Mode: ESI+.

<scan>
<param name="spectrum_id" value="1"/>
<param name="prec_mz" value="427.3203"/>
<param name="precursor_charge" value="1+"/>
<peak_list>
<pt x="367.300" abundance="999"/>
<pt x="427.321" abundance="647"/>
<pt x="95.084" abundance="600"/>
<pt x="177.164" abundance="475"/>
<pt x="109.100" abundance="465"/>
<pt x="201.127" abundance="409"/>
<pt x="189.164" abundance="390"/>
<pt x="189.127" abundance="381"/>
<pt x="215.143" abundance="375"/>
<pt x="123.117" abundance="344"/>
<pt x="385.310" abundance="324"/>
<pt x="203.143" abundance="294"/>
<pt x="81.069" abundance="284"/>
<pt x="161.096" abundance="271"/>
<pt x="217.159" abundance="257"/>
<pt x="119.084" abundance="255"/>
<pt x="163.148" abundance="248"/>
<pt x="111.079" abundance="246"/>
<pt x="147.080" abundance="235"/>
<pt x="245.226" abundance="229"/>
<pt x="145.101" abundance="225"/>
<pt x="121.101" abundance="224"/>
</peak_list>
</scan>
Ion formula C28H43O3+; adduct and structure open. Estimated probability 0.99. Retention 5.5 min.
Peaks:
  121.101 C9H13+
  123.117 C9H15+
  145.101 C11H13+
  147.080 C10H11O+
  161.096 C11H13O+
  163.148 C12H19+
  177.164 C13H21+
  189.127 C13H17O+
  189.164 C14H21+
  201.127 C14H17O+
  203.143 C14H19O+
  215.143 C15H19O+
  217.159 C15H21O+
  245.226 C18H29+ (loss of C10H14O3)
  367.300 C26H39O+ (loss of C2H4O2)
  385.310 C26H41O2+ (loss of C2H2O)
  427.321 C28H43O3+ (precursor)

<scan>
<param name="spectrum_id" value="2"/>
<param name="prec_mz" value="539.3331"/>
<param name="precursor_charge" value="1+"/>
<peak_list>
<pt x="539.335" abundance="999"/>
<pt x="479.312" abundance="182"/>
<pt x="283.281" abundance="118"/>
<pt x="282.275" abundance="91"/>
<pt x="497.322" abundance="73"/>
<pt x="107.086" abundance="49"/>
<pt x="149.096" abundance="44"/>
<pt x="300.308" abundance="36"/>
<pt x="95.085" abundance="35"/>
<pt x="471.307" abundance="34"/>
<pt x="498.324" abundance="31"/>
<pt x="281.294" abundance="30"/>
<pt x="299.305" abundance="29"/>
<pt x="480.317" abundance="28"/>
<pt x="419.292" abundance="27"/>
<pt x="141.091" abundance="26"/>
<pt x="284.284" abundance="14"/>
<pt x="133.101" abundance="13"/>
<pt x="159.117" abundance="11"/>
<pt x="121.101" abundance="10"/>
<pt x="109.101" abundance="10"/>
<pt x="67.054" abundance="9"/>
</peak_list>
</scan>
C31H48NaO6+; most likely C31H48O6 as [M+Na]+. No structure assigned. Estimated probability 0.99. Retention 5.5 min.
Peaks:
  67.054 C5H7+
  95.085 C7H11+
  107.086 C8H11+
  109.101 C8H13+
  121.101 C9H13+
  133.101 C10H13+
  141.091 C8H13O2+
  149.096 C10H13O+
  159.117 C12H15+
  419.292 C27H40NaO2+ (loss of C4H8O4)
  471.307 C27H44NaO5+ (loss of C4H4O)
  479.312 C29H44NaO4+ (loss of C2H4O2)
  497.322 C29H46NaO5+ (loss of C2H2O)
  539.335 C31H48NaO6+ (precursor)

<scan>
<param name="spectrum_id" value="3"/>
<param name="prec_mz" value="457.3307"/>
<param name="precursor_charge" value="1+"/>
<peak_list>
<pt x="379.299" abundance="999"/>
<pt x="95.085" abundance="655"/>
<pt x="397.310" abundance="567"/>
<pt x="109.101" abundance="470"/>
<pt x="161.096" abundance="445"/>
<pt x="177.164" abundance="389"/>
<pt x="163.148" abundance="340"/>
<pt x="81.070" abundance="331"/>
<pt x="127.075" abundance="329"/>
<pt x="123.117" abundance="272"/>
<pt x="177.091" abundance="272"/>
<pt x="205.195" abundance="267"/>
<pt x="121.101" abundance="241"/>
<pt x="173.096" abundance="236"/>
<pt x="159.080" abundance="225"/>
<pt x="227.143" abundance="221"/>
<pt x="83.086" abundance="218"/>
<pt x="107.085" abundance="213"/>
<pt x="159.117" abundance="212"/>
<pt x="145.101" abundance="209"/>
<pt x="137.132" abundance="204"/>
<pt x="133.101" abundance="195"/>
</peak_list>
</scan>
Ion formula C29H45O4+; adduct and structure open. Estimated probability 0.98. Retention 5.5 min.
Possible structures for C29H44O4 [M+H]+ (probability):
  CCC1(C)CCCC2(C)C1CCC1(C)C2CC(OC(C)=O)C23CC(O)C2C(C(C)=O)=CCC13 0.10
  something else 0.90
Peaks:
  81.070 C6H9+
  83.086 C6H11+
  95.085 C7H11+
  107.085 C8H11+
  109.101 C8H13+
  121.101 C9H13+
  123.117 C9H15+
  127.075 C7H11O2+
  133.101 C10H13+
  137.132 C10H17+
  145.101 C11H13+
  159.080 C11H11O+
  159.117 C12H15+
  161.096 C11H13O+
  163.148 C12H19+
  173.096 C12H13O+
  177.091 C11H13O2+
  177.164 C13H21+
  205.195 C15H25+
  227.143 C16H19O+
  379.299 C27H39O+ (loss of C2H6O3)
  397.310 C27H41O2+ (loss of C2H4O2)

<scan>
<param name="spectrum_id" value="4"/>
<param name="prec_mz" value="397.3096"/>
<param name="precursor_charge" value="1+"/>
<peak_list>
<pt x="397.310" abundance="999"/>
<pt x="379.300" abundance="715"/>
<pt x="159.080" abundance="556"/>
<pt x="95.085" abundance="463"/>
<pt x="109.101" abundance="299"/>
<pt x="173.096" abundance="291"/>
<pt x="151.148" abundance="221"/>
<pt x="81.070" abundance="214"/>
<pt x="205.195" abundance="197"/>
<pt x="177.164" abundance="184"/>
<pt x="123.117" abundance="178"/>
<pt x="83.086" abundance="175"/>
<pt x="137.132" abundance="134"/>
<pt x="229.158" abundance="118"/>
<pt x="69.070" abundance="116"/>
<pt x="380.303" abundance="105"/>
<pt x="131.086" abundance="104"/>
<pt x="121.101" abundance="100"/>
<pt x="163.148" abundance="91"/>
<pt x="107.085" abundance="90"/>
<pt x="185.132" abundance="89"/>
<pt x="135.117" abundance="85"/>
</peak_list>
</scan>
Ion formula C27H41O2+; adduct and structure open. Estimated probability 1.00. Retention 5.5 min.
Peaks:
  69.070 C5H9+
  81.070 C6H9+
  83.086 C6H11+
  95.085 C7H11+
  107.085 C8H11+
  109.101 C8H13+
  121.101 C9H13+
  123.117 C9H15+
  131.086 C10H11+
  135.117 C10H15+
  137.132 C10H17+
  151.148 C11H19+
  159.080 C11H11O+
  163.148 C12H19+
  173.096 C12H13O+
  177.164 C13H21+
  185.132 C14H17+
  205.195 C15H25+ (loss of C12H16O2)
  229.158 C16H21O+ (loss of C11H20O)
  379.300 C27H39O+ (loss of H2O)
  397.310 C27H41O2+ (precursor)

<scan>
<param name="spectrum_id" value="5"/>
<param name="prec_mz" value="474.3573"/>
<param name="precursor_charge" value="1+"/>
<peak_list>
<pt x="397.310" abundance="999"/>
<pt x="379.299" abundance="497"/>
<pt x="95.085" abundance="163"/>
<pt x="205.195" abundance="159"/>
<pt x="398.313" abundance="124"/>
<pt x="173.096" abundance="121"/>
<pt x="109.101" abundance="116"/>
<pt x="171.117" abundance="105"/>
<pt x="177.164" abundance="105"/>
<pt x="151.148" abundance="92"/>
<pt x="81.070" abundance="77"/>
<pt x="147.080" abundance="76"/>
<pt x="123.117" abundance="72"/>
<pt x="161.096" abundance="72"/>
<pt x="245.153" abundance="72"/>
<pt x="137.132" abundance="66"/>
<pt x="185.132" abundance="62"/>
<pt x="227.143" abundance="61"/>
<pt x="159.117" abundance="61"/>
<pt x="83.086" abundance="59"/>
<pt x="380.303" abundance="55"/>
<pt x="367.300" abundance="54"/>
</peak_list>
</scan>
C29H48NO4+; most likely C29H44O4 as [M+NH4]+. No structure assigned. Estimated probability 0.99. Retention 5.6 min.
Possible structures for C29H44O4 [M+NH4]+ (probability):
  CCC1(C)CCCC2(C)C1CCC1(C)C2CC(OC(C)=O)C23CC(O)C2C(C(C)=O)=CCC13 0.11
  something else 0.89
Peaks:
  81.070 C6H9+
  83.086 C6H11+
  95.085 C7H11+
  109.101 C8H13+
  123.117 C9H15+
  137.132 C10H17+
  147.080 C10H11O+
  151.148 C11H19+
  159.117 C12H15+
  161.096 C11H13O+
  171.117 C13H15+
  173.096 C12H13O+
  177.164 C13H21+
  185.132 C14H17+
  205.195 C15H25+
  227.143 C16H19O+
  245.153 C16H21O2+
  367.300 C26H39O+ (loss of C3H9NO3)
  379.299 C27H39O+ (loss of C2H9NO3)
  397.310 C27H41O2+ (loss of C2H7NO2)

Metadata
Source given for the study: environmental samples
Acquired on: Q Exactive
Preparation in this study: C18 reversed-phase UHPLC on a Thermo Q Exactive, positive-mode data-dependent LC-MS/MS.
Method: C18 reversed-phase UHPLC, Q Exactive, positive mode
Title: EMP 500 Metabolomics
Keywords: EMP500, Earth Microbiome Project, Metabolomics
